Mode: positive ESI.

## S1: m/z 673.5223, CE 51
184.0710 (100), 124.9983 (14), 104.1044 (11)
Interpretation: Lipid: SM 32:2;O2 (C37H73N2O6P, [M+H]+). tR 4.5 min.
Peak assignments: m/z 124.9983 C2H6O4P+ | m/z 184.0710 C5H15NO4P+

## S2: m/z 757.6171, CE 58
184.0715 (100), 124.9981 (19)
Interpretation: SM 38:2;O2, C43H85N2O6P, [M+H]+; sphingomyelin by its class-specific fragments. tR 4.3 min.
Peak assignments: m/z 124.9981 C2H6O4P+ | m/z 184.0715 C5H15NO4P+

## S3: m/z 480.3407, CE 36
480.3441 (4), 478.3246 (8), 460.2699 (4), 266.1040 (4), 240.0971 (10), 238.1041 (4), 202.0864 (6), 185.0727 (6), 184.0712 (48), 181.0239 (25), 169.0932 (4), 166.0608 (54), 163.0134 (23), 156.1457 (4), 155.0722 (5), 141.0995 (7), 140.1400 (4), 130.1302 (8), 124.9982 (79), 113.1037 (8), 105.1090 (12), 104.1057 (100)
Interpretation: [M+H]+ of C24H50NO6P. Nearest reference: LPC O-16:1; the fit is partial. Class: ether lysophosphatidylcholine. tR 4.3 min.
Peak assignments: m/z 104.1057 C5H14NO+ | m/z 124.9982 C2H6O4P+ | m/z 166.0608 C5H13NO3P+ | m/z 181.0239 C5H10O5P+ | m/z 184.0712 C5H15NO4P+ | m/z 240.0971 C8H19NO5P+ | m/z 480.3441 C24H51NO6P+ precursor

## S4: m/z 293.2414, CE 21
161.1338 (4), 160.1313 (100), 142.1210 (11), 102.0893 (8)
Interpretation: Edetol, CC(O)CN(CCN(CC(C)O)CC(C)O)CC(C)O or a close isomer (C14H32N2O4, [M+H]+). Class: Organonitrogen compounds. tR 17.7 min.
Peak assignments: m/z 142.1210 C8H16NO+ | m/z 160.1313 C8H18NO2+
Possible structures for C14H32N2O4 [M+H]+ (probability): 47% Edetol, CC(O)CN(CCN(CC(C)O)CC(C)O)CC(C)O | 53% not listed

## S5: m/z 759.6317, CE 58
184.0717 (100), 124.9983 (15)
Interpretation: Lipid: SM 38:1;O2 (C43H87N2O6P, [M+H]+). tR 4.1 min.
Peak assignments: m/z 124.9983 C2H6O4P+ | m/z 184.0717 C5H15NO4P+

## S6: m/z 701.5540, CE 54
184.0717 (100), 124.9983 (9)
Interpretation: [M+H]+ of SM 34:2;O2, C39H77N2O6P. tR 4.4 min.
Peak assignments: m/z 124.9983 C2H6O4P+ | m/z 184.0717 C5H15NO4P+

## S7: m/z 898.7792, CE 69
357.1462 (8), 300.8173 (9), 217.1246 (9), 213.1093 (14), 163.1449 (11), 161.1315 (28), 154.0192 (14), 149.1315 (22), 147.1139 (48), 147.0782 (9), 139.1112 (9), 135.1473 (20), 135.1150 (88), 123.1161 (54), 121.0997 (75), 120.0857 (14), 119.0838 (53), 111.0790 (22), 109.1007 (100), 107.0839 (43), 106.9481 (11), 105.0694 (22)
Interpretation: Ion C57H104NO6+, likely [M+NH4]+ of C57H100O6; structure open. Class: Glycerolipids. tR 17.5 min.
Peak assignments: m/z 105.0694 C8H9+ | m/z 107.0839 C8H11+ | m/z 109.1007 C8H13+ | m/z 111.0790 C7H11O+ | m/z 119.0838 C9H11+ | m/z 121.0997 C9H13+ | m/z 123.1161 C9H15+ | m/z 135.1150 C10H15+ | m/z 139.1112 C9H15O+ | m/z 147.0782 C10H11O+ | m/z 149.1315 C11H17+ | m/z 161.1315 C12H17+ | m/z 213.1093 C11H17O4+

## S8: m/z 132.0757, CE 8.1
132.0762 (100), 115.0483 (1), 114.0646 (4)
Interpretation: Ion C4H10N3O2+, likely [M+H]+ of C4H9N3O2; structure open. tR 6.8 min.
Peak assignments: m/z 114.0646 C4H8N3O+ | m/z 115.0483 C4H7N2O2+ | m/z 132.0762 C4H10N3O2+ precursor
Possible structures (probability): 7% 2,5-Diketopiperazine, OC1=NCC(O)=NC1 as [M+NH4]+ | 4% Dioxy-creatinine, CN1CC(O)=NC1=O as [M+NH4]+ | 3% 3-Guanidinopropionic acid, NC(N)=NCCC(=O)O as [M+H]+ | 86% not listed

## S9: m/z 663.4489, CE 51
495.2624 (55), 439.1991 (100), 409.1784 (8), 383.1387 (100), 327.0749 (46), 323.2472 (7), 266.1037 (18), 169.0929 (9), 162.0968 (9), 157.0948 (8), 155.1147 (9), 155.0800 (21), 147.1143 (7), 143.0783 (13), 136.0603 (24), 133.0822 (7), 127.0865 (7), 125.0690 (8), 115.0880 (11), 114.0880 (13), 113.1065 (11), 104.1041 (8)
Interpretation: Composition C42H64O4P+; not identified further. Class: Organic phosphoric acids and derivatives. tR 6.6 min.
Peak assignments: m/z 266.1037 C14H19O3P+• | m/z 327.0749 C18H16O4P+ | m/z 439.1991 C26H32O4P+ | m/z 495.2624 C30H40O4P+
Possible structures for C42H63O4P [M+H]+ (probability): 14% Tris(2,4-di-tert-butylphenyl)phosphate, CC(C)(C)c1ccc(OP(=O)(Oc2ccc(C(C)(C)C)cc2C(C)(C)C)Oc2ccc(C(C)(C)C)cc2C(C)(C)C)c(C(C)(C)C)c1 | 86% not listed

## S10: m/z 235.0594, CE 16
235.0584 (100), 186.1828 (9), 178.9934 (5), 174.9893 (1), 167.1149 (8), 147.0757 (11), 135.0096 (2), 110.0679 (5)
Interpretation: No annotation. tR 7.7 min.

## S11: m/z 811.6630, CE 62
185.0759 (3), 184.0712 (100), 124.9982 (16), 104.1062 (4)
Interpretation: Ion C47H92N2O6P+, likely [M+H]+ of C47H91N2O6P; structure open. Class: Sphingolipids. tR 3.4 min.
Peak assignments: m/z 124.9982 C2H6O4P+ | m/z 184.0712 C5H15NO4P+

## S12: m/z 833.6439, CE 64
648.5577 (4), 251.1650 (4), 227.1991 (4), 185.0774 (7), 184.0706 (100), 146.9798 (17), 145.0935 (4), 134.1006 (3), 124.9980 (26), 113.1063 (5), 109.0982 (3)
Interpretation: Composition C47H91N2NaO6P+; not identified further. Class: Sphingolipids. This ion alone may not settle the call. tR 4.2 min.
Peak assignments: m/z 113.1063 C6H13N2+ | m/z 146.9798 C2H5NaO4P+ | m/z 227.1991 C14H27O2+

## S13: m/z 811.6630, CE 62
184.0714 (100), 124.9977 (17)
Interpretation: sphingomyelin; SM 42:3;O2; C47H91N2O6P; [M+H]+. tR 4.2 min.
Peak assignments: m/z 184.0714 C5H15NO4P+

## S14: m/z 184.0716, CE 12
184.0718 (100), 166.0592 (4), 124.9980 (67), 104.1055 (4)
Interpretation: Composition C5H15NO4P+; not identified further. Possibly formed in the source. tR 4.4 min.
Peak assignments: m/z 104.1055 C5H14NO+ | m/z 124.9980 C2H6O4P+ | m/z 184.0718 C5H15NO4P+ precursor

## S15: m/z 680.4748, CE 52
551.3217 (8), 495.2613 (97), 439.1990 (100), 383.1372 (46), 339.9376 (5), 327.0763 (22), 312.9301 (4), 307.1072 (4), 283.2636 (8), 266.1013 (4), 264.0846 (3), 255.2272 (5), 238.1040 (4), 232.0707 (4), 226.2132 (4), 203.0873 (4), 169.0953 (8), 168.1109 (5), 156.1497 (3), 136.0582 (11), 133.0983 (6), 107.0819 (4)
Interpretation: Composition C42H67NO4P+; not identified further. This ion alone may not settle the call. tR 17.0 min.
Peak assignments: m/z 307.1072 C16H20O4P+ | m/z 383.1372 C22H24O4P+ | m/z 439.1990 C26H32O4P+ | m/z 495.2613 C30H40O4P+ | m/z 551.3217 C34H48O4P+

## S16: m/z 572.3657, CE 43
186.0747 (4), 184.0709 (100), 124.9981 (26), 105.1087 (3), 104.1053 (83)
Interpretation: Fragments are those of a lysophosphatidylcholine. Mass fits LPC 22:4, C30H54NO7P, as [M+H]+. tR 4.6 min.
Peak assignments: m/z 104.1053 C5H14NO+ | m/z 124.9981 C2H6O4P+ | m/z 184.0709 C5H15NO4P+ | m/z 186.0747 C8H12NO4+

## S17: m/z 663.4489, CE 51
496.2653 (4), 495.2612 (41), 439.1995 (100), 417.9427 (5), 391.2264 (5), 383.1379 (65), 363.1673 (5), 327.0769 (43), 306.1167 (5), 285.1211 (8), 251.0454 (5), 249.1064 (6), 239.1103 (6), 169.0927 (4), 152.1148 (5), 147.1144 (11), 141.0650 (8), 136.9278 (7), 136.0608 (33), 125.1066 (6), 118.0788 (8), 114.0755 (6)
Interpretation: Composition C42H64O4P+; not identified further. Class: Organic phosphoric acids and derivatives. tR 8.4 min.
Peak assignments: m/z 251.0454 C12H12O4P+ | m/z 383.1379 C22H24O4P+ | m/z 439.1995 C26H32O4P+ | m/z 495.2612 C30H40O4P+

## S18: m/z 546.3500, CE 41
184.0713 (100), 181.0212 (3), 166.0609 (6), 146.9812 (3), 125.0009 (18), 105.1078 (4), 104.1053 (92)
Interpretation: Composition C26H54NNaO7P+; not identified further. Class: Glycerophospholipids. This ion alone may not settle the call. tR 4.9 min.
Peak assignments: m/z 104.1053 C5H14NO+

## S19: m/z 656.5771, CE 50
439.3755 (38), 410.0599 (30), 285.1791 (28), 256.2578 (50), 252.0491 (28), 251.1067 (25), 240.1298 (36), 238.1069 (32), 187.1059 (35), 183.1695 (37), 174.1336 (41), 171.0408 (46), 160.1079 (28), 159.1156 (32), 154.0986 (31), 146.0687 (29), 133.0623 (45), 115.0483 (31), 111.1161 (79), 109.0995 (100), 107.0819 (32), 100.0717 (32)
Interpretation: Level 3: TG 36:0 | C39H74O6 | [M+NH4]+. tR 17.2 min.
Peak assignments: m/z 109.0995 C8H13+ | m/z 111.1161 C8H15+ | m/z 159.1156 C12H15+

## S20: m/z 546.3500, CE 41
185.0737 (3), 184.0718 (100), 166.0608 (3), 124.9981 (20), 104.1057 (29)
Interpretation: Ion C28H53NO7P+, likely [M+H]+ of C28H52NO7P; structure open. Class: Glycerophospholipids. tR 4.2 min.
Peak assignments: m/z 104.1057 C5H14NO+ | m/z 124.9981 C2H6O4P+ | m/z 184.0718 C5H15NO4P+

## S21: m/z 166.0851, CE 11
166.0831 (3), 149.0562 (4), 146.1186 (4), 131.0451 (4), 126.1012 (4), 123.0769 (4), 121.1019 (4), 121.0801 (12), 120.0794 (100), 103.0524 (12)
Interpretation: Ion C9H12NO2+, likely [M+H]+ of C9H11NO2; structure open. tR 5.9 min.
Peak assignments: m/z 103.0524 C8H7+ | m/z 120.0794 C8H10N+ | m/z 166.0831 C9H12NO2+ precursor
Possible structures (probability): 13% Cinnamic acid, O=C(O)C=Cc1ccccc1 as [M+NH4]+ | 6% Phenylalanine, NC(Cc1ccccc1)C(=O)O as [M+H]+ | 81% not listed

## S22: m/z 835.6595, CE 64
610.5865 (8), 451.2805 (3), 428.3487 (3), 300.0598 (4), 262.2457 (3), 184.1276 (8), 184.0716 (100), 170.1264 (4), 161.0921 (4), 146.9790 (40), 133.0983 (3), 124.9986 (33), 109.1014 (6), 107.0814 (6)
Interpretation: Composition C47H93N2NaO6P+; not identified further. This ion alone may not settle the call. tR 4.2 min.
Peak assignments: m/z 161.0921 C9H14NaO+ | m/z 610.5865 C42H76NO+

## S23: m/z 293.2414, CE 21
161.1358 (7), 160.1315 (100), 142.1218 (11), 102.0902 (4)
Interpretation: Edetol, CC(O)CN(CCN(CC(C)O)CC(C)O)CC(C)O or a close isomer (C14H32N2O4, [M+H]+). Class: Organonitrogen compounds. tR 18.5 min.
Peak assignments: m/z 102.0902 C5H12NO+ | m/z 142.1218 C8H16NO+ | m/z 160.1315 C8H18NO2+
Possible structures for C14H32N2O4 [M+H]+ (probability): 47% Edetol, CC(O)CN(CCN(CC(C)O)CC(C)O)CC(C)O | 53% not listed

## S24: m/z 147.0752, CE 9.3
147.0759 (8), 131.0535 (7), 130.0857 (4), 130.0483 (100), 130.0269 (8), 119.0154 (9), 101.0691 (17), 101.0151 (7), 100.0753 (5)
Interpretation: Composition C5H11N2O3+; not identified further. This ion alone may not settle the call. tR 7.3 min.
Peak assignments: m/z 101.0691 C4H9N2O+ | m/z 130.0483 C5H8NO3+ | m/z 147.0759 C5H11N2O3+ precursor

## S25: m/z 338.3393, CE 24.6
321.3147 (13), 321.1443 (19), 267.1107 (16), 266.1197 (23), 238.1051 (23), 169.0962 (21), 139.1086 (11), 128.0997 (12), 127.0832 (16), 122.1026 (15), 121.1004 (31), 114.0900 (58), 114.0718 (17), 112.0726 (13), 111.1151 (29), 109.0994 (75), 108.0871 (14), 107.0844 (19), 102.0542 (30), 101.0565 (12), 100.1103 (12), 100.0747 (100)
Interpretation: Composition C22H44NO+; not identified further. tR 19.0 min.
Peak assignments: m/z 100.0747 C5H10NO+ | m/z 100.1103 C6H14N+ | m/z 107.0844 C8H11+ | m/z 109.0994 C8H13+ | m/z 111.1151 C8H15+ | m/z 114.0900 C6H12NO+ | m/z 121.1004 C9H13+

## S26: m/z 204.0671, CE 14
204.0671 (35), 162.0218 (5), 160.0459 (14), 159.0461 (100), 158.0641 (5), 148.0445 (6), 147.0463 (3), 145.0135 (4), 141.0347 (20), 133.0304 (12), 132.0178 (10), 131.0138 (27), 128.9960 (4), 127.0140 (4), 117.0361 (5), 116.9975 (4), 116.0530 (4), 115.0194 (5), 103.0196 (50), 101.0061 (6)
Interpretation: Not annotated. tR 13.5 min.

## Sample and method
Sample origin: Homo sapiens
MS platform: Agilent 6550 QTOF
Material: follicular fluid
Clinical group: unexplained infertility
Method: HILIC positive mode
This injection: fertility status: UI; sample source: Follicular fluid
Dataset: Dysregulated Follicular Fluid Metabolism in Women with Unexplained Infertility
